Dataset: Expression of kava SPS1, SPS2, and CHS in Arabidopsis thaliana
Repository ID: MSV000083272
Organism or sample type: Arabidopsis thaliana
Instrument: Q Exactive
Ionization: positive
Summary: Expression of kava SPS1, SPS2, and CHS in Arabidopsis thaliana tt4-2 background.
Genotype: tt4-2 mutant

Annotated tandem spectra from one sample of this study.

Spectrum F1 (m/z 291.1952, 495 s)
81.0699 | 8 = C6H9+; 93.0699 | 10 = C7H9+; 95.0493 | 7 = C6H7O+; 95.0855 | 10 = C7H11+; 107.0855 | 10 = C8H11+; 109.0649 | 10 = C7H9O+; 109.1012 | 7 = C8H13+; 111.0805 | 52 = C7H11O+; 119.0858 | 9 = C9H11+; 121.1011 | 8 = C9H13+; 123.0803 | 12 = C8H11O+; 131.0858 | 7 = C10H11+; 133.1012 | 9 = C10H13+; 135.0806 | 11 = C9H11O+; 135.1169 | 6 = C10H15+; 137.0963 | 9 = C9H13O+; 145.1011 | 22 = C11H13+; 151.0754 | 100 = C9H11O2+; 157.1014 | 8 = C12H13+; 159.1171 | 11 = C12H15+; 161.0964 | 8 = C11H13O+; 171.1169 | 8 = C13H15+; 173.1327 | 11 = C13H17+; 179.1070 | 8 = C11H15O2+; 187.1120 | 7 = C13H15O+; 189.1275 | 34 = C13H17O+; 191.1430 | 9 = C13H19O+; 197.1172 | 9 = C11H17O3+ (C7H10 lost); 197.1320 | 5 = C15H17+ (C3H10O3 lost); 207.1381 | 71 = C13H19O2+ (C5H8O lost); 213.1641 | 7 = C16H21+ (C2H6O3 lost); 215.1427 | 12 = C15H19O+ (C3H8O2 lost); 217.1230 | 6 = C14H17O2+ (C4H10O lost); 233.1537 | 28 = C15H21O2+ (C3H6O lost); 273.1841 | 11 = C18H25O2+ (H2O lost); 291.1949 | 24 = precursor
ID: Composition C18H27O3+; not identified further. Estimated probability 0.99.

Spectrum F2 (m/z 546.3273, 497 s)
89.0595 | 2; 131.0856 | 3; 133.1015 | 3; 145.1011 | 3; 147.1169 | 3; 239.1801 | 3; 247.2061 | 4 = C17H27O+; 257.1897 | 12 = C18H25O+; 275.2005 | 100 = C18H27O2+; 293.2109 | 12 = C18H29O3+; 349.2373 | 88 = C21H33O4+
ID: Ion C27H48NO10+, likely [M+NH4]+ of C27H44O10; structure open. Likely class: Fatty Acyls. Estimated probability 0.99.

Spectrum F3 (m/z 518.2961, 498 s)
69.0700 | 11 = C5H9+; 81.0698 | 10 = C6H9+; 83.0856 | 10 = C6H11+; 85.0284 | 3; 91.0389 | 3; 95.0854 | 8 = C7H11+; 97.0649 | 7 = C6H9O+; 107.0856 | 5 = C8H11+; 109.0648 | 13 = C7H9O+; 109.1011 | 5 = C8H13+; 111.0805 | 6 = C7H11O+; 119.0856 | 6 = C9H11+; 121.1011 | 6 = C9H13+; 123.0803 | 3; 131.0858 | 5 = C10H11+; 133.1012 | 8 = C10H13+; 135.0806 | 8 = C9H11O+; 135.1175 | 3; 137.0962 | 9 = C9H13O+; 145.1012 | 7 = C11H13+; 149.0962 | 26 = C10H13O+; 151.1118 | 6 = C10H15O+; 159.1165 | 3; 163.1120 | 6 = C11H15O+; 169.0862 | 4 = C9H13O3+; 171.1022 | 9 = C9H15O3+; 177.0911 | 2; 183.1021 | 11 = C10H15O3+; 185.1175 | 9 = C10H17O3+; 201.1635 | 12 = C15H21+; 219.1750 | 5 = C15H23O+; 229.1585 | 15 = C16H21O+; 247.1693 | 26 = C16H23O2+; 265.1794 | 6 = C16H25O3+; 321.2060 | 100 = C19H29O4+; 339.2169 | 13 = C19H31O5+
ID: Ion C25H44NO10+, likely [M+NH4]+ of C25H40O10; structure open. Estimated probability 0.97.

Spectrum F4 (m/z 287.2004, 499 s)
69.0700 | 32 = C5H9+; 81.0699 | 19 = C6H9+; 95.0491 | 50 = C6H7O+; 95.0856 | 47 = C7H11+; 97.0648 | 26 = C6H9O+; 105.0700 | 21 = C8H9+; 107.0857 | 50 = C8H11+; 109.1011 | 19 = C8H13+; 111.1171 | 22 = C8H15+; 119.0857 | 38 = C9H11+; 121.1013 | 51 = C9H13+; 131.0857 | 26 = C10H11+; 133.1013 | 37 = C10H13+; 145.1012 | 36 = C11H13+; 147.1168 | 30 = C11H15+; 149.0965 | 22 = C10H13O+; 157.1016 | 41 = C12H13+; 159.1164 | 50 = C12H15+; 171.1167 | 41 = C13H15+; 173.1327 | 100 = C13H17+; 175.1478 | 18 = C13H19+; 185.1324 | 67 = C14H17+; 186.1409 | 18 = C14H18+•; 187.1119 | 26 = C13H15O+; 187.1479 | 40 = C14H19+; 189.1274 | 21 = C13H17O+ (C6H10O lost); 195.1175 | 22; 199.1484 | 19 = C15H19+ (C4H8O2 lost); 203.1433 | 21 = C14H19O+ (C5H8O lost); 211.1482 | 20 = C16H19+ (C3H8O2 lost); 213.1276 | 51 = C15H17O+ (C4H10O lost); 227.1431 | 36 = C16H19O+ (C3H8O lost); 231.1389 | 36 = C15H19O2+ (C4H8 lost); 241.1953 | 28 = C18H25+ (CH2O2 lost); 269.1898 | 85 = C19H25O+ (H2O lost); 287.2003 | 86 = precursor
ID: Composition C19H27O2+; not identified further. Estimated probability 0.99.
Ranked candidates for C19H28O3 [M+H-H2O]+: 0.08 CCCCC1=C(C)C(O)(C=CC(C)=CC=O)C(C)(C)CC1=O; 0.06 CC(C=CC1(O)C(C)=C(CC(C)C)C(=O)CC1(C)C)=CC=O; 0.05 CC1=CC(O)CC(C)=CC(O)C(=O)C=CC2C(CC1)C2(C)C; 0.04 Caribenol B, CC(C)=CC1CC(C)C2CCC(C)C3=C2C1(O)C(C)(O)C3=O; 0.77 none of these

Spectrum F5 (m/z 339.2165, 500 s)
67.0543 | 11 = C5H7+; 69.0699 | 16 = C5H9+; 81.0699 | 19 = C6H9+; 91.0541 | 10 = C7H7+; 93.0699 | 15 = C7H9+; 95.0855 | 16 = C7H11+; 105.0699 | 17 = C8H9+; 107.0855 | 16 = C8H11+; 109.1012 | 11 = C8H13+; 119.0855 | 17 = C9H11+; 121.1011 | 24 = C9H13+; 123.0804 | 9 = C8H11O+; 131.0855 | 31 = C10H11+; 133.1012 | 25 = C10H13+; 135.0804 | 10 = C9H11O+; 135.1168 | 15 = C10H15+; 145.1011 | 45 = C11H13+; 147.1168 | 13 = C11H15+; 149.0961 | 52 = C10H13O+; 151.1117 | 19 = C10H15O+; 159.1167 | 16 = C12H15+; 163.1116 | 74 = C11H15O+; 173.0961 | 14 = C12H13O+; 179.1066 | 29 = C11H15O2+; 185.1324 | 10 = C14H17+; 187.1118 | 18; 187.1480 | 24 = C14H19+; 191.1066 | 22 = C12H15O2+; 201.1637 | 42 = C15H21+; 211.1480 | 18 = C16H19+; 219.1742 | 69 = C15H23O+; 229.1586 | 52 = C16H21O+; 247.1691 | 100 = C16H23O2+ (C3H8O3 lost); 265.1797 | 58 = C16H25O3+ (C3H6O2 lost); 321.2058 | 35 = C19H29O4+ (H2O lost); 339.2164 | 27 = precursor
ID: Composition C19H31O5+; not identified further. Estimated probability 1.00.

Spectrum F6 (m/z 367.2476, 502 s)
67.0543 | 4 = C5H7+; 69.0700 | 5 = C5H9+; 81.0699 | 7 = C6H9+; 93.0700 | 6 = C7H9+; 95.0856 | 7 = C7H11+; 105.0699 | 9 = C8H9+; 107.0856 | 8 = C8H11+; 109.0650 | 3 = C7H9O+; 109.1013 | 5 = C8H13+; 119.0856 | 7 = C9H11+; 121.0649 | 5; 121.1012 | 5 = C9H13+; 131.0856 | 10 = C10H11+; 133.1012 | 14 = C10H13+; 135.1168 | 7 = C10H15+; 145.1012 | 10 = C11H13+; 147.1168 | 12 = C11H15+; 149.0962 | 7 = C10H13O+; 151.1119 | 5 = C10H15O+; 159.1168 | 8 = C12H15+; 161.0961 | 4 = C11H13O+; 161.1325 | 4 = C12H17+; 163.1117 | 7 = C11H15O+; 173.1326 | 6 = C13H17+; 183.1168 | 4; 191.1430 | 5 = C13H19O+; 201.1274 | 5 = C14H17O+; 207.1382 | 5 = C13H19O2+; 219.1378 | 5 = C14H19O2+; 229.1951 | 5 = C17H25+; 239.1794 | 6 = C18H23+; 247.2058 | 7; 257.1899 | 20 = C18H25O+; 275.2005 | 100 = C18H27O2+ (C3H8O3 lost); 293.2115 | 4 = C18H29O3+ (C3H6O2 lost); 349.2375 | 8 = C21H33O4+ (H2O lost)
ID: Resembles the [M+H-H2O]+ spectrum of FA 18:2;O3 (m/z 311.2217); the precursor differs by +C3H4O. That gives C21H35O5+. The link is tentative.

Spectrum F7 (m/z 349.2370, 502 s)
57.0338 | 7; 67.0543 | 8 = C5H7+; 69.0698 | 9 = C5H9+; 79.0541 | 6 = C6H7+; 81.0699 | 18 = C6H9+; 83.0490 | 6; 83.0855 | 6 = C6H11+; 93.0701 | 12 = C7H9+; 95.0855 | 12 = C7H11+; 105.0699 | 13 = C8H9+; 107.0855 | 16 = C8H11+; 109.0651 | 9 = C7H9O+; 109.1012 | 8 = C8H13+; 119.0855 | 12 = C9H11+; 121.0651 | 7 = C8H9O+; 121.1014 | 13 = C9H13+; 131.0856 | 17 = C10H11+; 133.1012 | 19 = C10H13+; 135.1167 | 9 = C10H15+; 145.1014 | 16 = C11H13+; 147.1170 | 20 = C11H15+; 149.0965 | 8 = C10H13O+; 159.1168 | 13 = C12H15+; 161.0962 | 6 = C11H13O+; 161.1327 | 6 = C12H17+; 163.1114 | 8 = C11H15O+; 173.0963 | 6 = C12H13O+; 173.1319 | 9 = C13H17+; 183.1167 | 7 = C14H15+; 201.1273 | 6 = C14H17O+; 207.1390 | 7 = C13H19O2+; 219.1379 | 6 = C14H19O2+; 247.2051 | 8 = C17H27O+; 257.1899 | 18 = C18H25O+ (C3H8O3 lost); 275.2005 | 100 = C18H27O2+ (C3H6O2 lost); 349.2373 | 9 = precursor
ID: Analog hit: FA 18:2;O3 | [M+H-2H2O]+ | delta +56.0262 | +C3H4O. Ion formula C21H33O4+. The link is tentative.

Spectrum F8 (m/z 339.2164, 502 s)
67.0544 | 7 = C5H7+; 69.0699 | 19 = C5H9+; 81.0698 | 20 = C6H9+; 95.0852 | 14 = C7H11+; 105.0698 | 20 = C8H9+; 107.0856 | 15 = C8H11+; 109.1014 | 8 = C8H13+; 119.0856 | 22 = C9H11+; 121.1013 | 21 = C9H13+; 131.0857 | 29 = C10H11+; 133.1012 | 16 = C10H13+; 135.0797 | 6 = C9H11O+; 135.1170 | 14 = C10H15+; 145.1012 | 51 = C11H13+; 147.1170 | 9 = C11H15+; 149.0961 | 43 = C10H13O+; 151.1115 | 27 = C10H15O+; 155.0857 | 8 = C12H11+; 159.1170 | 15 = C12H15+; 161.1325 | 6 = C12H17+; 163.1116 | 78 = C11H15O+; 169.1013 | 8 = C13H13+; 173.0963 | 17 = C12H13O+; 177.1277 | 6 = C12H17O+; 179.1069 | 32 = C11H15O2+; 187.1122 | 17; 187.1485 | 20 = C14H19+; 191.1073 | 23 = C12H15O2+; 201.1643 | 37 = C15H21+; 211.1483 | 8 = C16H19+; 219.1742 | 64 = C15H23O+; 229.1583 | 64 = C16H21O+; 247.1695 | 100 = C16H23O2+ (C3H8O3 lost); 265.1797 | 62 = C16H25O3+ (C3H6O2 lost); 321.2063 | 48 = C19H29O4+ (H2O lost); 339.2159 | 29 = precursor
ID: Composition C19H31O5+; not identified further. Estimated probability 1.00.

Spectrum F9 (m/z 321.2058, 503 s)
57.0338 | 28 = C3H5O+; 69.0700 | 33 = C5H9+; 81.0699 | 35 = C6H9+; 91.0541 | 18 = C7H7+; 93.0701 | 32 = C7H9+; 95.0857 | 28 = C7H11+; 105.0698 | 28 = C8H9+; 107.0492 | 17 = C7H7O+; 107.0856 | 29 = C8H11+; 109.0650 | 17 = C7H9O+; 109.1013 | 25 = C8H13+; 119.0857 | 30 = C9H11+; 121.1012 | 35 = C9H13+; 131.0857 | 56 = C10H11+; 133.1010 | 48 = C10H13+; 135.0807 | 25 = C9H11O+; 135.1166 | 35 = C10H15+; 141.1136 | 35; 145.1010 | 61 = C11H13+; 147.1167 | 22 = C11H15+; 149.0960 | 61 = C10H13O+; 151.1118 | 36 = C10H15O+; 159.1170 | 32 = C12H15+; 163.1118 | 100 = C11H15O+; 173.0958 | 21 = C12H13O+; 179.1068 | 53 = C11H15O2+; 187.1119 | 17 = C13H15O+; 187.1486 | 27 = C14H19+; 191.1065 | 28 = C12H15O2+; 201.1638 | 62 = C15H21+; 211.1482 | 23 = C16H19+; 219.1742 | 73 = C15H23O+; 229.1589 | 39 = C16H21O+ (C3H8O3 lost); 247.1691 | 82 = C16H23O2+ (C3H6O2 lost); 265.1806 | 45 = C16H25O3+ (C3H4O lost); 321.2059 | 43 = precursor
ID: Composition C19H29O4+; not identified further. Estimated probability 0.99.

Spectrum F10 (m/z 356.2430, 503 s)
69.0701 | 7 = C5H9+; 81.0699 | 8 = C6H9+; 93.0698 | 5 = C7H9+; 95.0856 | 6 = C7H11+; 97.0648 | 5 = C6H9O+; 105.0701 | 7 = C8H9+; 107.0856 | 5 = C8H11+; 109.1012 | 6 = C8H13+; 119.0856 | 6 = C9H11+; 121.1015 | 10 = C9H13+; 131.0854 | 16 = C10H11+; 133.1011 | 11 = C10H13+; 135.1167 | 8 = C10H15+; 145.1012 | 20 = C11H13+; 147.1168 | 5 = C11H15+; 149.0963 | 21 = C10H13O+; 151.1120 | 10 = C10H15O+; 159.1166 | 9 = C12H15+; 161.0965 | 7 = C11H13O+; 161.1326 | 5 = C12H17+; 163.1116 | 39 = C11H15O+; 173.0962 | 8 = C12H13O+; 177.1638 | 5 = C13H21+; 179.1066 | 16 = C11H15O2+; 187.1122 | 7 = C13H15O+; 187.1481 | 14 = C14H19+; 191.1061 | 12 = C12H15O2+; 201.1638 | 23; 209.1172 | 5 = C12H17O3+; 211.1482 | 13 = C16H19+; 219.1743 | 53 = C15H23O+; 229.1584 | 36 = C16H21O+; 247.1691 | 100 = C16H23O2+; 265.1797 | 70 = C16H25O3+ (C3H9NO2 lost); 321.2059 | 78 = C19H29O4+ (H2O + NH3 lost); 339.2164 | 49 = C19H31O5+ (NH3 lost)
ID: Ion C19H34NO5+, likely [M+NH4]+ of C19H30O5; structure open. Estimated probability 0.98.
Ranked candidates for C19H30O5 [M+NH4]+: 0.13 CCC=CCC1C(=O)C=CC1CCCCCC(=O)OCC(O)CO (in silico); 0.87 none of these

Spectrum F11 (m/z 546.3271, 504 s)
133.1012 | 3; 145.1011 | 2; 147.1167 | 3; 159.1170 | 2; 219.1378 | 2; 239.1794 | 2; 247.2053 | 2; 257.1899 | 13 = C18H25O+; 275.2005 | 100 = C18H27O2+; 293.2108 | 10 = C18H29O3+; 349.2373 | 62 = C21H33O4+; 367.2480 | 11 = C21H35O5+
ID: Ion C27H48NO10+, likely [M+NH4]+ of C27H44O10; structure open. Likely class: Fatty Acyls. Estimated probability 0.99.

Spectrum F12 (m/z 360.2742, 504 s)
67.0543 | 24 = C5H7+; 69.0700 | 21 = C5H9+; 71.0492 | 96 = C4H7O+; 79.0542 | 40 = C6H7+; 81.0699 | 37 = C6H9+; 83.0854 | 11 = C6H11+; 93.0699 | 62 = C7H9+; 95.0855 | 34 = C7H11+; 97.0648 | 12 = C6H9O+; 97.1012 | 18 = C7H13+; 105.0698 | 11 = C8H9+; 107.0855 | 49 = C8H11+; 109.1013 | 25 = C8H13+; 119.0855 | 11 = C9H11+; 121.1012 | 82 = C9H13+; 123.1170 | 8 = C9H15+; 125.0961 | 35 = C8H13O+; 133.1012 | 22 = C10H13+; 135.1167 | 22 = C10H15+; 145.1011 | 11 = C11H13+; 147.1169 | 12 = C11H15+; 149.0961 | 17 = C10H13O+; 149.1326 | 17 = C11H17+; 153.1274 | 23 = C10H17O+; 155.1065 | 44 = C9H15O2+; 159.1167 | 26 = C12H15+; 161.1324 | 10 = C12H17+; 171.1016 | 7 = C9H15O3+; 173.1173 | 100 = C9H17O3+; 177.1274 | 20 = C12H17O+; 189.1121 | 33 = C9H17O4+; 195.1380 | 23 = C12H19O2+; 209.1535 | 13; 227.1640 | 28 = C13H23O3+; 257.1906 | 8 = C18H25O+; 275.2004 | 62 = C18H27O2+ (CH11NO3 lost)
ID: Composition C19H38NO5+; not identified further. Likely class: Fatty Acyls. Estimated probability 1.00.

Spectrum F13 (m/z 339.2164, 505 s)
69.0700 | 18 = C5H9+; 81.0699 | 17 = C6H9+; 93.0699 | 16 = C7H9+; 95.0855 | 11 = C7H11+; 105.0698 | 20 = C8H9+; 107.0856 | 17 = C8H11+; 109.1011 | 12 = C8H13+; 119.0857 | 16 = C9H11+; 121.1011 | 28 = C9H13+; 123.0809 | 9 = C8H11O+; 131.0855 | 28 = C10H11+; 133.1011 | 23 = C10H13+; 135.1168 | 18 = C10H15+; 137.0968 | 10 = C9H13O+; 145.1012 | 43 = C11H13+; 147.0809 | 9 = C10H11O+; 147.1169 | 13 = C11H15+; 149.0960 | 48 = C10H13O+; 151.1116 | 18 = C10H15O+; 159.1167 | 18 = C12H15+; 163.1117 | 67 = C11H15O+; 173.0961 | 14 = C12H13O+; 177.1281 | 9 = C12H17O+; 179.1066 | 28 = C11H15O2+; 185.1333 | 9 = C14H17+; 187.1120 | 20; 187.1477 | 21 = C14H19+; 191.1064 | 22 = C12H15O2+; 201.1637 | 41 = C15H21+; 211.1480 | 15 = C16H19+; 219.1742 | 72 = C15H23O+; 229.1587 | 47 = C16H21O+; 247.1691 | 100 = C16H23O2+ (C3H8O3 lost); 265.1798 | 51 = C16H25O3+ (C3H6O2 lost); 321.2056 | 36 = C19H29O4+ (H2O lost); 339.2167 | 24 = precursor
ID: Composition C19H31O5+; not identified further. Estimated probability 1.00.

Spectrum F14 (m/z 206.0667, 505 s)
88.0216 | 14 = C3H6NS+; 116.0529 | 100 = C5H10NS+ (C3H6OS lost); 206.0668 | 15 = precursor
ID: Ion C8H16NOS2+, likely [M+H]+ of C8H15NOS2; structure open. Estimated probability 0.99.
Ranked candidates for C8H15NOS2 [M+H]+: 0.17 oxiran-2-ylmethyl N,N-diethylcarbamodithioate, CCN(CC)C(=S)SCC1CO1; 0.09 2-oxopropyl N,N-diethylcarbamodithioate, CCN(CC)C(=S)SCC(C)=O; 0.74 none of these

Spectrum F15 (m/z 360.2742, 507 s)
67.0544 | 19 = C5H7+; 69.0701 | 27 = C5H9+; 71.0492 | 71 = C4H7O+; 79.0542 | 22 = C6H7+; 81.0700 | 37 = C6H9+; 93.0700 | 41 = C7H9+; 95.0856 | 24 = C7H11+; 97.0651 | 17 = C6H9O+; 97.1014 | 19 = C7H13+; 105.0703 | 14 = C8H9+; 107.0856 | 45 = C8H11+; 109.1017 | 17 = C8H13+; 119.0497 | 11 = C8H7O+; 119.0861 | 16 = C9H11+; 121.1012 | 39 = C9H13+; 125.0961 | 45 = C8H13O+; 131.0864 | 7 = C10H11+; 133.1010 | 28 = C10H13+; 135.1167 | 30 = C10H15+; 145.1018 | 16 = C11H13+; 147.1172 | 16 = C11H15+; 149.0960 | 19 = C10H13O+; 149.1335 | 17 = C11H17+; 155.1072 | 14 = C9H15O2+; 159.1169 | 32 = C12H15+; 161.1333 | 16 = C12H17+; 171.1022 | 10 = C9H15O3+; 173.1175 | 53 = C9H17O3+; 177.1271 | 20 = C12H17O+; 189.1125 | 39 = C9H17O4+; 195.1381 | 28 = C12H19O2+; 209.1541 | 12; 227.1648 | 28 = C13H23O3+; 257.1909 | 7 = C18H25O+; 275.2007 | 100 = C18H27O2+ (CH11NO3 lost); 307.2286 | 12
ID: Composition C19H38NO5+; not identified further. Likely class: Fatty Acyls. Estimated probability 1.00.

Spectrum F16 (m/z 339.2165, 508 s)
67.0544 | 9 = C5H7+; 69.0700 | 15 = C5H9+; 81.0699 | 15 = C6H9+; 91.0543 | 9 = C7H7+; 93.0700 | 14 = C7H9+; 95.0856 | 13 = C7H11+; 105.0700 | 15 = C8H9+; 107.0856 | 14 = C8H11+; 109.1013 | 9 = C8H13+; 119.0857 | 16 = C9H11+; 121.1012 | 21 = C9H13+; 123.0806 | 9 = C8H11O+; 131.0856 | 34 = C10H11+; 133.1012 | 23 = C10H13+; 135.1169 | 14 = C10H15+; 145.1012 | 47 = C11H13+; 147.1170 | 11 = C11H15+; 149.0962 | 49 = C10H13O+; 151.1119 | 21 = C10H15O+; 159.1168 | 18 = C12H15+; 161.1326 | 10 = C12H17+; 163.1118 | 76 = C11H15O+; 169.1012 | 9 = C13H13+; 173.0964 | 15 = C12H13O+; 179.1067 | 32 = C11H15O2+; 187.1118 | 14; 187.1482 | 24 = C14H19+; 191.1068 | 21 = C12H15O2+; 201.1638 | 42 = C15H21+; 211.1483 | 19 = C16H19+; 219.1744 | 65 = C15H23O+; 229.1587 | 56 = C16H21O+; 247.1693 | 100 = C16H23O2+ (C3H8O3 lost); 265.1798 | 41 = C16H25O3+ (C3H6O2 lost); 321.2061 | 28 = C19H29O4+ (H2O lost); 339.2167 | 40 = precursor
ID: Composition C19H31O5+; not identified further. Estimated probability 1.00.

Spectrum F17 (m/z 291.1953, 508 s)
83.0856 | 4; 93.0700 | 7 = C7H9+; 95.0492 | 4; 95.0856 | 10 = C7H11+; 107.0857 | 6 = C8H11+; 109.0648 | 11 = C7H9O+; 111.0806 | 37 = C7H11O+; 119.0857 | 7 = C9H11+; 121.1012 | 8 = C9H13+; 123.0804 | 13 = C8H11O+; 133.1011 | 8 = C10H13+; 135.0801 | 14 = C9H11O+; 137.0959 | 7 = C9H13O+; 145.1011 | 18 = C11H13+; 147.1171 | 8 = C11H15+; 151.0754 | 100 = C9H11O2+; 157.1016 | 10 = C12H13+; 159.1170 | 9 = C12H15+; 161.0963 | 3; 163.1124 | 6 = C11H15O+; 171.1175 | 7 = C13H15+; 173.1326 | 11 = C13H17+; 175.1122 | 6 = C12H15O+; 179.1070 | 7 = C11H15O2+; 187.1119 | 9 = C13H15O+; 187.1484 | 6 = C14H19+; 189.1276 | 38 = C13H17O+; 191.1432 | 12 = C13H19O+; 197.1168 | 11 = C11H17O3+ (C7H10 lost); 203.1443 | 5; 207.1381 | 77 = C13H19O2+ (C5H8O lost); 215.1430 | 12 = C15H19O+ (C3H8O2 lost); 217.1225 | 6 = C14H17O2+ (C4H10O lost); 233.1534 | 35 = C15H21O2+ (C3H6O lost); 273.1850 | 7 = C18H25O2+ (H2O lost); 291.1955 | 17 = precursor
ID: Composition C18H27O3+; not identified further. Estimated probability 0.99.

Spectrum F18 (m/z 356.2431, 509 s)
69.0700 | 7 = C5H9+; 81.0699 | 7 = C6H9+; 93.0700 | 4 = C7H9+; 95.0855 | 6 = C7H11+; 105.0700 | 7 = C8H9+; 107.0856 | 5 = C8H11+; 119.0857 | 7 = C9H11+; 121.1012 | 10 = C9H13+; 123.0807 | 4 = C8H11O+; 131.0856 | 16 = C10H11+; 133.1012 | 10 = C10H13+; 135.1168 | 7 = C10H15+; 145.1013 | 23 = C11H13+; 147.1169 | 6 = C11H15+; 149.0962 | 24 = C10H13O+; 151.1117 | 9 = C10H15O+; 159.1169 | 8 = C12H15+; 161.0962 | 5 = C11H13O+; 161.1326 | 5 = C12H17+; 163.1118 | 39 = C11H15O+; 173.0963 | 6 = C12H13O+; 177.1639 | 5 = C13H21+; 179.1067 | 19 = C11H15O2+; 185.1325 | 6 = C14H17+; 187.1120 | 8 = C13H15O+; 187.1482 | 13 = C14H19+; 191.1067 | 14 = C12H15O2+; 201.1639 | 26; 205.1223 | 4; 211.1482 | 15 = C16H19+; 219.1744 | 52 = C15H23O+; 229.1587 | 41 = C16H21O+; 247.1693 | 100 = C16H23O2+; 265.1798 | 55 = C16H25O3+ (C3H9NO2 lost); 321.2061 | 62 = C19H29O4+ (H2O + NH3 lost); 339.2166 | 87 = C19H31O5+ (NH3 lost)
ID: Ion C19H34NO5+, likely [M+NH4]+ of C19H30O5; structure open. Estimated probability 0.98.
Ranked candidates for C19H30O5 [M+NH4]+: 0.13 CCC=CCC1C(=O)C=CC1CCCCCC(=O)OCC(O)CO (in silico); 0.87 none of these
